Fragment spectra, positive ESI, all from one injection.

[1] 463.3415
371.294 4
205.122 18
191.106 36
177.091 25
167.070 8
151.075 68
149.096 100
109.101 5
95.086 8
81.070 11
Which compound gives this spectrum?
Ion formula C28H47O5+; adduct and structure open. (p = 0.97). tR 6.1 min.
Fragment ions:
371.294 C25H39O2+ (loss of C3H8O3)
205.122 C13H17O2+
191.106 C12H15O2+
177.091 C11H13O2+
167.070 C9H11O3+
151.075 C9H11O2+
149.096 C10H13O+
109.101 C8H13+
95.086 C7H11+
81.070 C6H9+

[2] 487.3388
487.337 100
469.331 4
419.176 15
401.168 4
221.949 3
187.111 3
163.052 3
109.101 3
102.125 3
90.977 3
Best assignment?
Unassigned. tR 6.1 min.

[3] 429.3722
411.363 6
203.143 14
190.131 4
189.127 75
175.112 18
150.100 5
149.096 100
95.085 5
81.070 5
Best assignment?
Ion formula C29H49O2+; adduct and structure open. (p = 1.00). tR 6.2 min.
Fragment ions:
411.363 C29H47O+ (loss of H2O)
203.143 C14H19O+
189.127 C13H17O+
175.112 C12H15O+
149.096 C10H13O+
95.085 C7H11+
81.070 C6H9+

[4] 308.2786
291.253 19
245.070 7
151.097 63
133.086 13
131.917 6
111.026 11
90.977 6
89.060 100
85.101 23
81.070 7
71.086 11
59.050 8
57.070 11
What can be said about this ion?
Likely formula C16H34O4 ([M+NH4]+, ion C16H38NO4+). Class: Organooxygen compounds. (p = 0.96). tR 6.3 min.
Fragment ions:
291.253 C16H35O4+ (loss of NH3)
151.097 C6H15O4+
85.101 C6H13+
81.070 C6H9+
71.086 C5H11+
59.050 C3H7O+
57.070 C4H9+
Possible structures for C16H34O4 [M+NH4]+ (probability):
2-[2-(2-decoxyethoxy)ethoxy]ethanol, CCCCCCCCCCOCCOCCOCCO 49%
2-[2-[2-(8-methylnonoxy)ethoxy]ethoxy]ethanol, CC(C)CCCCCCCOCCOCCOCCO 14%
2-[2-[2-(3-methylnonoxy)ethoxy]ethoxy]ethanol, CCCCCCC(C)CCOCCOCCOCCO 6%
2-[2-[2-(7-methylnonoxy)ethoxy]ethoxy]ethanol, CCC(C)CCCCCCOCCOCCOCCO 4%
not listed 27%

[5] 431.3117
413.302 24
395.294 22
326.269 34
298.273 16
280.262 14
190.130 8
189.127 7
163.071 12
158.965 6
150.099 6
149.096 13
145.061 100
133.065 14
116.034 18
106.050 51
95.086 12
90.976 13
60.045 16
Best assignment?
Likely formula C22H42N2O6 ([M+H]+, ion C22H43N2O6+). (p = 0.97). tR 6.3 min.
Fragment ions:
413.302 C22H41N2O5+ (loss of H2O)
326.269 C19H36NO3+
298.273 C18H36NO2+
280.262 C18H34NO+
189.127 C13H17O+
163.071 C5H11N2O4+
149.096 C10H13O+
145.061 C5H9N2O3+
133.065 C9H9O+
116.034 C4H6NO3+
106.050 C3H8NO3+
95.086 C7H11+
60.045 C2H6NO+
Possible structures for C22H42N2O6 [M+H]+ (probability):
N-3-hydroxy-13-methyl-hexadecanoyl glycyl-serine, CC(C)CCCCCCCCCCCC(O)CC(=O)NCC(=O)NC(CO)C(=O)O 30%
CCCCCCCCCCCCCCC(O)CC(=O)NCC(=O)NC(CO)C(=O)O (in silico) 3%
CCCC(C)CCCCCCCCCC(O)CC(=O)NCC(=O)NC(CO)C(=O)O 3%
not listed 64%

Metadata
Sample origin: Mus musculus
Mass spectrometer: Q Exactive
Study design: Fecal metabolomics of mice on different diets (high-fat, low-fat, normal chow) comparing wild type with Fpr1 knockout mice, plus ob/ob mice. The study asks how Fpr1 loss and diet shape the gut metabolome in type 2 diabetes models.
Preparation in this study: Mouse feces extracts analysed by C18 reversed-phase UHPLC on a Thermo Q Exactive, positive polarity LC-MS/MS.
Genotype: wild type
Medium: low-fat diet
Material: feces
Data set: SEED - Fpr1
Tags: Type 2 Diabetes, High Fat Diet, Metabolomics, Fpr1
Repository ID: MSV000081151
